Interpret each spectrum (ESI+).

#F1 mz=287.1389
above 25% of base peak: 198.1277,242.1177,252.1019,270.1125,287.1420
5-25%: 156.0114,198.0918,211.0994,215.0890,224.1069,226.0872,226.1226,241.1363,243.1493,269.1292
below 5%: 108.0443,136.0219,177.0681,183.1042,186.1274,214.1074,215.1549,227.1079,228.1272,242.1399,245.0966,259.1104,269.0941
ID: C16H19N2O3+; most likely C16H18N2O3 as [M+H]+. No structure assigned. Confidence 0.90. Retention time: 5.5 min.
Annotated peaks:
m/z 287.1420 C16H19N2O3+ precursor
m/z 270.1125 C16H16NO3+ (NH3 lost)
m/z 269.1292 C16H17N2O2+ (H2O lost)
m/z 252.1019 C16H14NO2+ (H2O + NH3 lost)
m/z 243.1493 C15H19N2O+ (CO2 lost)
m/z 242.1177 C15H16NO2+ (CH3NO lost)
m/z 226.1226 C15H16NO+ (CH3NO2 lost)
m/z 224.1069 C15H14NO+ (CH5NO2 lost)
m/z 198.1277 C14H16N+ (C2H3NO3 lost)
m/z 198.0918 C13H12NO+ (C3H7NO2 lost)
m/z 186.1274 C13H16N+
m/z 108.0443 C6H6NO+

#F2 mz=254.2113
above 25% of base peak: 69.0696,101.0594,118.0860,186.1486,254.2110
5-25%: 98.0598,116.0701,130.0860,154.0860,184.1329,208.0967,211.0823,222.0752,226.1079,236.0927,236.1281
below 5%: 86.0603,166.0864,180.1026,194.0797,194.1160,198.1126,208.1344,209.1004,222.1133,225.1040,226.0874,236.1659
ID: Ion formula C15H28NO2+; adduct and structure open. Confidence 1.00. Retention time: 5.6 min.
Annotated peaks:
m/z 254.2110 C15H28NO2+ precursor
m/z 186.1486 C10H20NO2+ (C5H8 lost)
m/z 184.1329 C10H18NO2+ (C5H10 lost)
m/z 154.0860 C8H12NO2+
m/z 130.0860 C6H12NO2+
m/z 118.0860 C5H12NO2+
m/z 116.0701 C5H10NO2+
m/z 101.0594 C5H9O2+
m/z 98.0598 C5H8NO+
m/z 69.0696 C5H9+

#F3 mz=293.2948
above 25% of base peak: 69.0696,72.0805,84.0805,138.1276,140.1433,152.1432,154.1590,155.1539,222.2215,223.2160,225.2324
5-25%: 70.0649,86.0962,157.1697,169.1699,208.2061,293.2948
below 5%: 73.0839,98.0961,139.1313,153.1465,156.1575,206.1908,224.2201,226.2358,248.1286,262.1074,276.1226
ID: Ion formula C19H37N2+; adduct and structure open. Confidence 0.99. Retention time: 5.7 min.
Annotated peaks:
m/z 293.2948 C19H37N2+ precursor
m/z 225.2324 C14H29N2+ (C5H8 lost)
m/z 223.2160 C14H27N2+ (C5H10 lost)
m/z 222.2215 C15H28N+ (C4H9N lost)
m/z 208.2061 C14H26N+ (C5H11N lost)
m/z 169.1699 C10H21N2+
m/z 157.1697 C9H21N2+
m/z 155.1539 C9H19N2+
m/z 154.1590 C10H20N+
m/z 152.1432 C10H18N+
m/z 140.1433 C9H18N+
m/z 138.1276 C9H16N+
m/z 86.0962 C5H12N+
m/z 84.0805 C5H10N+
m/z 72.0805 C4H10N+
m/z 70.0649 C4H8N+
m/z 69.0696 C5H9+

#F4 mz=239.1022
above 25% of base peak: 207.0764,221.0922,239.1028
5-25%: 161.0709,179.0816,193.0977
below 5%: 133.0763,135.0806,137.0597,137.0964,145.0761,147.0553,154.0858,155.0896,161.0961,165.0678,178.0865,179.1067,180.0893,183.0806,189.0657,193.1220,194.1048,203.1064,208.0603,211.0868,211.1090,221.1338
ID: C11H15N2O4+; most likely C11H14N2O4 as [M+H]+. No structure assigned. Confidence 0.98. Retention time: 5.7 min.
Annotated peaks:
m/z 239.1028 C11H15N2O4+ precursor
m/z 221.0922 C11H13N2O3+ (H2O lost)
m/z 207.0764 C10H11N2O3+ (CH4O lost)
m/z 193.0977 C10H13N2O2+ (CH2O2 lost)
m/z 189.0657 C10H9N2O2+ (CH6O2 lost)
m/z 180.0893 C9H12N2O2+•
m/z 179.0816 C9H11N2O2+ (C2H4O2 lost)
m/z 161.0709 C9H9N2O+ (C2H6O3 lost)
m/z 154.0858 C8H12NO2+ (C3H3NO2 lost)
m/z 147.0553 C8H7N2O+ (C3H8O3 lost)
Ranked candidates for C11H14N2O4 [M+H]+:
3-[5-(3-methoxy-3-oxopropyl)pyrazin-2-yl]propanoic acid, COC(=O)CCc1cnc(CCC(=O)O)cn1: 0.13
something else: 0.87

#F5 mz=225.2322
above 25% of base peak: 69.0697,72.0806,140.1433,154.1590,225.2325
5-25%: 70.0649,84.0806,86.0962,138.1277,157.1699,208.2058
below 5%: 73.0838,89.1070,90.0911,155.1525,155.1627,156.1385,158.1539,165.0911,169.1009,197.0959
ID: Ion formula C14H29N2+; adduct and structure open. Class: Organonitrogen compounds. Confidence 1.00. Retention time: 5.7 min.
Annotated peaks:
m/z 225.2325 C14H29N2+ precursor
m/z 208.2058 C14H26N+ (NH3 lost)
m/z 157.1699 C9H21N2+ (C5H8 lost)
m/z 154.1590 C10H20N+ (C4H9N lost)
m/z 140.1433 C9H18N+ (C5H11N lost)
m/z 138.1277 C9H16N+ (C5H13N lost)
m/z 86.0962 C5H12N+
m/z 84.0806 C5H10N+
m/z 72.0806 C4H10N+
m/z 70.0649 C4H8N+
m/z 69.0697 C5H9+

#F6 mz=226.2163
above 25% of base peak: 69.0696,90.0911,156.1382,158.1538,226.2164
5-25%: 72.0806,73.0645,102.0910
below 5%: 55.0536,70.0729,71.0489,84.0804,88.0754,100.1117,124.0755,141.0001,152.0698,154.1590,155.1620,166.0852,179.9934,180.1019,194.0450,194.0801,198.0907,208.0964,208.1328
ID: Ion formula C14H28NO+; adduct and structure open. Confidence 0.98. Retention time: 5.8 min.
Annotated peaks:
m/z 226.2164 C14H28NO+ precursor
m/z 158.1538 C9H20NO+ (C5H8 lost)
m/z 156.1382 C9H18NO+ (C5H10 lost)
m/z 102.0910 C5H12NO+
m/z 90.0911 C4H12NO+
m/z 84.0804 C5H10N+
m/z 73.0645 C4H9O+
m/z 72.0806 C4H10N+
m/z 71.0489 C4H7O+
m/z 69.0696 C5H9+

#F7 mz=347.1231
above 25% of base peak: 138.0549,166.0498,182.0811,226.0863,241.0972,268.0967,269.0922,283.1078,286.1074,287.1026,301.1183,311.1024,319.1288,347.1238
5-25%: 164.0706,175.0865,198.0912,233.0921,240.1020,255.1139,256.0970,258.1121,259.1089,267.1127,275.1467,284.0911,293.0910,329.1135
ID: C17H19N2O6+; most likely C17H18N2O6 as [M+H]+. No structure assigned. Confidence 0.81. Retention time: 5.9 min.
Annotated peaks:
m/z 347.1238 C17H19N2O6+ precursor
m/z 329.1135 C17H17N2O5+ (H2O lost)
m/z 319.1288 C16H19N2O5+ (CO lost)
m/z 311.1024 C17H15N2O4+ (2 H2O lost)
m/z 301.1183 C16H17N2O4+ (CH2O2 lost)
m/z 287.1026 C15H15N2O4+ (C2H4O2 lost)
m/z 286.1074 C16H16NO4+ (CH3NO2 lost)
m/z 284.0911 C16H14NO4+ (CH5NO2 lost)
m/z 283.1078 C16H15N2O3+ (CH2O2 + H2O lost)
m/z 269.0922 C15H13N2O3+ (C2H6O3 lost)
m/z 268.0967 C16H14NO3+ (CH5NO3 lost)
m/z 267.1127 C16H15N2O2+ (CH4O4 lost)
m/z 258.1121 C15H16NO3+ (C2H3NO3 lost)
m/z 256.0970 C15H14NO3+ (C2H5NO3 lost)
m/z 241.0972 C14H13N2O2+
m/z 240.1020 C15H14NO2+
m/z 233.0921 C12H13N2O3+
m/z 226.0863 C14H12NO2+
m/z 198.0912 C13H12NO+
m/z 182.0811 C9H12NO3+
m/z 175.0865 C10H11N2O+
m/z 166.0498 C8H8NO3+
m/z 164.0706 C9H10NO2+
m/z 138.0549 C7H8NO2+

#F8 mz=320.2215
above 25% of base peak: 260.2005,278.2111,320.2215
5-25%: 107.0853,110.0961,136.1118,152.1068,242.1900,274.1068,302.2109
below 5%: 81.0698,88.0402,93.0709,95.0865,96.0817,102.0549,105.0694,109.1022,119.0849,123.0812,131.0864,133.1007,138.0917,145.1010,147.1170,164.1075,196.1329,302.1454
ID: Ion formula C19H30NO3+; adduct and structure open. Confidence 1.00. Retention time: 5.9 min.
Annotated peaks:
m/z 320.2215 C19H30NO3+ precursor
m/z 302.2109 C19H28NO2+ (H2O lost)
m/z 278.2111 C17H28NO2+ (C2H2O lost)
m/z 260.2005 C17H26NO+ (C2H4O2 lost)
m/z 242.1900 C17H24N+ (C2H6O3 lost)
m/z 152.1068 C9H14NO+
m/z 145.1010 C11H13+
m/z 136.1118 C9H14N+
m/z 133.1007 C10H13+
m/z 119.0849 C9H11+
m/z 110.0961 C7H12N+
m/z 107.0853 C8H11+
m/z 105.0694 C8H9+
m/z 96.0817 C6H10N+
m/z 95.0865 C7H11+

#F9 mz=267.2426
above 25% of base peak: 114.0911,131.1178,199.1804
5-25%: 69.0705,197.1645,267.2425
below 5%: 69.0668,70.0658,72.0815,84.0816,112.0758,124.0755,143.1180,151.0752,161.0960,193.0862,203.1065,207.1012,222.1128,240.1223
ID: C16H31N2O+; most likely C16H30N2O as [M+H]+. No structure assigned. Confidence 0.97. Retention time: 5.9 min.
Annotated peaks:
m/z 267.2425 C16H31N2O+ precursor
m/z 199.1804 C11H23N2O+ (C5H8 lost)
m/z 197.1645 C11H21N2O+ (C5H10 lost)
m/z 143.1180 C7H15N2O+
m/z 131.1178 C6H15N2O+
m/z 114.0911 C6H12NO+
m/z 69.0705 C5H9+

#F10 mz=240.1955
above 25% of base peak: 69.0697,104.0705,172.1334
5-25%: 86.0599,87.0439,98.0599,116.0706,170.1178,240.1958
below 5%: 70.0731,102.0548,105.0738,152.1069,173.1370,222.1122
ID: Ion formula C14H26NO2+; adduct and structure open. Confidence 0.98. Retention time: 6.0 min.
Annotated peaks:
m/z 240.1958 C14H26NO2+ precursor
m/z 172.1334 C9H18NO2+ (C5H8 lost)
m/z 170.1178 C9H16NO2+ (C5H10 lost)
m/z 116.0706 C5H10NO2+
m/z 104.0705 C4H10NO2+
m/z 98.0599 C5H8NO+
m/z 87.0439 C4H7O2+
m/z 86.0599 C4H8NO+
m/z 69.0697 C5H9+

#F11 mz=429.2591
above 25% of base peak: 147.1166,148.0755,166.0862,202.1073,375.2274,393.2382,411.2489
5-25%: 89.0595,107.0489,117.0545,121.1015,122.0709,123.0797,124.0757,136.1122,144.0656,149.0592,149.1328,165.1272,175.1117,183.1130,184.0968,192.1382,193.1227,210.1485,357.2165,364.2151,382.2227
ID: C21H37N2O7+; most likely C21H36N2O7 as [M+H]+. No structure assigned. Confidence 0.95. Retention time: 6.0 min.
Annotated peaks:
m/z 411.2489 C21H35N2O6+ (H2O lost)
m/z 393.2382 C21H33N2O5+ (2 H2O lost)
m/z 382.2227 C20H32NO6+ (CH5NO lost)
m/z 375.2274 C21H31N2O4+ (3 H2O lost)
m/z 357.2165 C21H29N2O3+ (H8O4 lost)
m/z 210.1485 C12H20NO2+
m/z 202.1073 C9H16NO4+
m/z 193.1227 C12H17O2+
m/z 192.1382 C12H18NO+
m/z 184.0968 C9H14NO3+
m/z 183.1130 C9H15N2O2+
m/z 175.1117 C12H15O+
m/z 166.0862 C9H12NO2+
m/z 165.1272 C11H17O+
m/z 149.1328 C11H17+
m/z 149.0592 C9H9O2+
m/z 148.0755 C9H10NO+
m/z 147.1166 C11H15+
m/z 144.0656 C6H10NO3+
m/z 136.1122 C9H14N+
m/z 124.0757 C7H10NO+
m/z 123.0797 C8H11O+
m/z 121.1015 C9H13+
m/z 117.0545 C5H9O3+
m/z 107.0489 C7H7O+
m/z 89.0595 C4H9O2+

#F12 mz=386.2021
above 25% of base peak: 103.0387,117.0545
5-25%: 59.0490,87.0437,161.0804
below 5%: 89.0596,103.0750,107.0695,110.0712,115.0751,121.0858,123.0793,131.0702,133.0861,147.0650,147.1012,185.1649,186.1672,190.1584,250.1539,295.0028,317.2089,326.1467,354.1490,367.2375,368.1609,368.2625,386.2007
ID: C15H32NO10+; most likely C15H28O10 as [M+NH4]+. No structure assigned. Class: Carboxylic acids and derivatives. Confidence 0.92. Retention time: 6.1 min.
Annotated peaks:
m/z 386.2007 C15H32NO10+ precursor
m/z 161.0804 C7H13O4+
m/z 133.0861 C6H13O3+
m/z 117.0545 C5H9O3+
m/z 103.0750 C5H11O2+
m/z 103.0387 C4H7O3+
m/z 87.0437 C4H7O2+
m/z 59.0490 C3H7O+
Ranked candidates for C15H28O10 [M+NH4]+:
COC(=O)COCCOCCOCCOCCOCCOCC(=O)O: 0.26
something else: 0.74

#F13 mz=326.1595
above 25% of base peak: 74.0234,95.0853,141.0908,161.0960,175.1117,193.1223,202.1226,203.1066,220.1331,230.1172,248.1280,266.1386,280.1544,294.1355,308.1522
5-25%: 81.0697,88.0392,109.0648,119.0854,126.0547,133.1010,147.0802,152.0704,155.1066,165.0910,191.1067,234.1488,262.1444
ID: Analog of 3-Pyrrolidineacetic acid, 2-carboxy-4-[(1Z,3E,5R)-5-carboxy-1-methyl-1,3-hexadien-1-yl]-, (2S,3S,4S)- (CC(=CC=CC(C)C(=O)O)C1CNC(C(=O)O)C1CC(=O)O); mass difference +14.0157, +CH2. Likely C16H23NO6, observed as [M+H]+. Treat the relationship as a lead only. Retention time: 6.1 min.
Annotated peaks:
m/z 280.1544 C15H22NO4+ (CH2O2 lost)
m/z 266.1386 C14H20NO4+ (C2H4O2 lost)
m/z 262.1444 C15H20NO3+ (CH2O2 + H2O lost)
m/z 248.1280 C14H18NO3+ (C2H6O3 lost)
m/z 234.1488 C14H20NO2+ (C2H4O4 lost)
m/z 230.1172 C14H16NO2+ (C2H8O4 lost)
m/z 220.1331 C13H18NO2+
m/z 203.1066 C13H15O2+
m/z 202.1226 C13H16NO+
m/z 193.1223 C12H17O2+
m/z 191.1067 C12H15O2+
m/z 175.1117 C12H15O+
m/z 165.0910 C10H13O2+
m/z 161.0960 C11H13O+
m/z 155.1066 C9H15O2+
m/z 152.0704 C8H10NO2+
m/z 147.0802 C10H11O+
m/z 141.0908 C8H13O2+
m/z 133.1010 C10H13+
m/z 126.0547 C6H8NO2+
m/z 119.0854 C9H11+
m/z 95.0853 C7H11+
m/z 88.0392 C3H6NO2+

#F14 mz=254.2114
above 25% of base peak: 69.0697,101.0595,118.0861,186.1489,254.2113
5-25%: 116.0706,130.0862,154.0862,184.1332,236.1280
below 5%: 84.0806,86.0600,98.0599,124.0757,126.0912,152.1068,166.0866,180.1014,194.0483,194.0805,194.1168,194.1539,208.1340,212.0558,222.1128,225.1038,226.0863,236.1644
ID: Ion formula C15H28NO2+; adduct and structure open. Confidence 1.00. Retention time: 6.3 min.
Annotated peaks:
m/z 254.2113 C15H28NO2+ precursor
m/z 186.1489 C10H20NO2+ (C5H8 lost)
m/z 184.1332 C10H18NO2+ (C5H10 lost)
m/z 154.0862 C8H12NO2+
m/z 130.0862 C6H12NO2+
m/z 126.0912 C7H12NO+
m/z 118.0861 C5H12NO2+
m/z 116.0706 C5H10NO2+
m/z 101.0595 C5H9O2+
m/z 98.0599 C5H8NO+
m/z 69.0697 C5H9+

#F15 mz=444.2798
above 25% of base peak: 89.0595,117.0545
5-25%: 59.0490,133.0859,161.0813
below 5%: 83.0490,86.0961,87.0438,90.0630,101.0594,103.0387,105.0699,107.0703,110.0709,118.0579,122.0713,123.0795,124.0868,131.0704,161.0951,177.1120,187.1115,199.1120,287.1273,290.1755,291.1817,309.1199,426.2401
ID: C19H42NO10+; most likely C19H38O10 as [M+NH4]+. No structure assigned. Class: Carboxylic acids and derivatives. Confidence 0.94. Retention time: 6.5 min.
Annotated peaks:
m/z 161.0813 C7H13O4+
m/z 133.0859 C6H13O3+
m/z 117.0545 C5H9O3+
m/z 89.0595 C4H9O2+
m/z 59.0490 C3H7O+
Ranked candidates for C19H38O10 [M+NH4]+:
CCOC(=O)CCOCCOCCOCCOCCOCCOCCOCCO: 0.30
CCOCCOCCOCCOCCOCCOCCOCCOCC(=O)OC: 0.22
something else: 0.48

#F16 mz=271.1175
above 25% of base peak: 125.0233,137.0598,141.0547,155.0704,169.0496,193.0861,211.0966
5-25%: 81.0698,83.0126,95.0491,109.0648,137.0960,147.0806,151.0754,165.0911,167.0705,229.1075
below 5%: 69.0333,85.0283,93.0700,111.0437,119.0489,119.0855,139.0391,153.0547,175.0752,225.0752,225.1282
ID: C13H19O6+; most likely C13H18O6 as [M+H]+. No structure assigned. Confidence 0.99. Retention time: 6.8 min.
Annotated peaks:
m/z 229.1075 C11H17O5+ (C2H2O lost)
m/z 211.0966 C11H15O4+ (C2H4O2 lost)
m/z 193.0861 C11H13O3+ (C2H6O3 lost)
m/z 169.0496 C8H9O4+
m/z 167.0705 C9H11O3+
m/z 165.0911 C10H13O2+
m/z 155.0704 C8H11O3+
m/z 151.0754 C9H11O2+
m/z 147.0806 C10H11O+
m/z 141.0547 C7H9O3+
m/z 137.0960 C9H13O+
m/z 137.0598 C8H9O2+
m/z 125.0233 C6H5O3+
m/z 119.0855 C9H11+
m/z 109.0648 C7H9O+
m/z 95.0491 C6H7O+
m/z 83.0126 C4H3O2+
m/z 81.0698 C6H9+
Ranked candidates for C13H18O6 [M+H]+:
CC(=O)OC(C)CC(O)Cc1cc(O)c(C)c(=O)o1 (in silico): 0.12
something else: 0.88

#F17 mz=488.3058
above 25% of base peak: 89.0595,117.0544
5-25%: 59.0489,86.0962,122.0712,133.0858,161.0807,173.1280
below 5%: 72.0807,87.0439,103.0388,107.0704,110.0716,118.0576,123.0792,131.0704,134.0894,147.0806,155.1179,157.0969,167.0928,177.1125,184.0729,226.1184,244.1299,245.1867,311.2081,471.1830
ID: C21H46NO11+; most likely C21H42O11 as [M+NH4]+. No structure assigned. Class: Carboxylic acids and derivatives. Confidence 0.97. Retention time: 6.9 min.
Annotated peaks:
m/z 161.0807 C7H13O4+
m/z 133.0858 C6H13O3+
m/z 117.0544 C5H9O3+
m/z 89.0595 C4H9O2+
m/z 59.0489 C3H7O+
Ranked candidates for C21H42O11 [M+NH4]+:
CCOCCOCCOCCOCCOCCOCCOCCOCCOCC(=O)OC: 0.38
CCOC(=O)CCOCCOCCOCCOCCOCCOCCOCCOCCO: 0.25
something else: 0.37

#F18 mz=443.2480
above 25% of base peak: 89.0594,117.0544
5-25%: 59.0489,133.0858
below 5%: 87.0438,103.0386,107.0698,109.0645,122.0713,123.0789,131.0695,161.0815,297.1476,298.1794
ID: C19H39O11+; most likely C19H38O11 as [M+H]+. No structure assigned. Class: Carboxylic acids and derivatives. Confidence 0.99. Retention time: 6.9 min.
Annotated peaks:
m/z 133.0858 C6H13O3+
m/z 117.0544 C5H9O3+
m/z 89.0594 C4H9O2+
m/z 59.0489 C3H7O+
Ranked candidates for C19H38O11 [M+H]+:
COC(=O)COCCOCCOCCOCCOCCOCCOCCOCCO: 0.43
O=C(O)CCOCCOCCOCCOCCOCCOCCOCCOCCO: 0.10
something else: 0.47

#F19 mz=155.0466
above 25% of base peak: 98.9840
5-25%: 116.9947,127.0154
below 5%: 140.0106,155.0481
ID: Ion formula C4H12O4P+; adduct and structure open. Class: Organic phosphoric acids and derivatives. Possibly formed in the source. Confidence 1.00. Retention time: 7.3 min.
Annotated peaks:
m/z 155.0481 C4H12O4P+ precursor
m/z 127.0154 C2H8O4P+ (C2H4 lost)
m/z 98.9840 H4O4P+ (C4H8 lost)

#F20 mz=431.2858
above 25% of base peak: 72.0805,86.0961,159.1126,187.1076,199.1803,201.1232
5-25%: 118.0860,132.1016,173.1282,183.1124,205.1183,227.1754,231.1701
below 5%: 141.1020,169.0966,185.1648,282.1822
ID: C20H39N4O6+; most likely C20H38N4O6 as [M+H]+. No structure assigned. Class: Polypeptides. Confidence 1.00. Retention time: 7.3 min.
Annotated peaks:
m/z 231.1701 C11H23N2O3+
m/z 227.1754 C12H23N2O2+
m/z 205.1183 C8H17N2O4+
m/z 201.1232 C9H17N2O3+
m/z 199.1803 C11H23N2O+
m/z 187.1076 C8H15N2O3+
m/z 183.1124 C9H15N2O2+
m/z 173.1282 C8H17N2O2+
m/z 159.1126 C7H15N2O2+
m/z 132.1016 C6H14NO2+
m/z 118.0860 C5H12NO2+
m/z 86.0961 C5H12N+
m/z 72.0805 C4H10N+

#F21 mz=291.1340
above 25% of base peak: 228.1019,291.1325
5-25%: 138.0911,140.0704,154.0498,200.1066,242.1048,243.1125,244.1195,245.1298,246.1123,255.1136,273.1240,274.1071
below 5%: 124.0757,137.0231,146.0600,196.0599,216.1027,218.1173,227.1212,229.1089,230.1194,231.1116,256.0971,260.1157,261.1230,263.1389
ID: C15H19N2O4+; most likely C15H18N2O4 as [M+H]+. No structure assigned. Confidence 0.80. Retention time: 7.3 min.
Annotated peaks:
m/z 291.1325 C15H19N2O4+ precursor
m/z 274.1071 C15H16NO4+ (NH3 lost)
m/z 273.1240 C15H17N2O3+ (H2O lost)
m/z 263.1389 C14H19N2O3+ (CO lost)
m/z 261.1230 C14H17N2O3+ (CH2O lost)
m/z 260.1157 C14H16N2O3+•
m/z 256.0971 C15H14NO3+ (H2O + NH3 lost)
m/z 255.1136 C15H15N2O2+ (2 H2O lost)
m/z 246.1123 C14H16NO3+ (CH3NO lost)
m/z 243.1125 C14H15N2O2+ (CH4O2 lost)
m/z 242.1048 C14H14N2O2+•
m/z 228.1019 C14H14NO2+ (CH5NO2 lost)
m/z 218.1173 C13H16NO2+ (C2H3NO2 lost)
m/z 216.1027 C13H14NO2+ (C2H5NO2 lost)
m/z 200.1066 C13H14NO+ (C2H5NO3 lost)
m/z 196.0599 C9H10NO4+ (C6H9N lost)
m/z 154.0498 C7H8NO3+
m/z 146.0600 C9H8NO+
m/z 140.0704 C7H10NO2+
m/z 138.0911 C8H12NO+
m/z 137.0231 C7H5O3+
m/z 124.0757 C7H10NO+

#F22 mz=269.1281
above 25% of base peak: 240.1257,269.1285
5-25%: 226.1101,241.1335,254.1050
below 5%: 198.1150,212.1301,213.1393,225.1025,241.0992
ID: C16H17N2O2+; most likely C16H16N2O2 as [M+H]+. No structure assigned. Confidence 0.84. Retention time: 7.4 min.
Annotated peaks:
m/z 269.1285 C16H17N2O2+ precursor
m/z 254.1050 C15H14N2O2+•
m/z 241.1335 C15H17N2O+ (CO lost)
m/z 240.1257 C15H16N2O+•
m/z 226.1101 C14H14N2O+•

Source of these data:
Source given for the study: environmental samples
Mass spectrometer: Q Exactive
Study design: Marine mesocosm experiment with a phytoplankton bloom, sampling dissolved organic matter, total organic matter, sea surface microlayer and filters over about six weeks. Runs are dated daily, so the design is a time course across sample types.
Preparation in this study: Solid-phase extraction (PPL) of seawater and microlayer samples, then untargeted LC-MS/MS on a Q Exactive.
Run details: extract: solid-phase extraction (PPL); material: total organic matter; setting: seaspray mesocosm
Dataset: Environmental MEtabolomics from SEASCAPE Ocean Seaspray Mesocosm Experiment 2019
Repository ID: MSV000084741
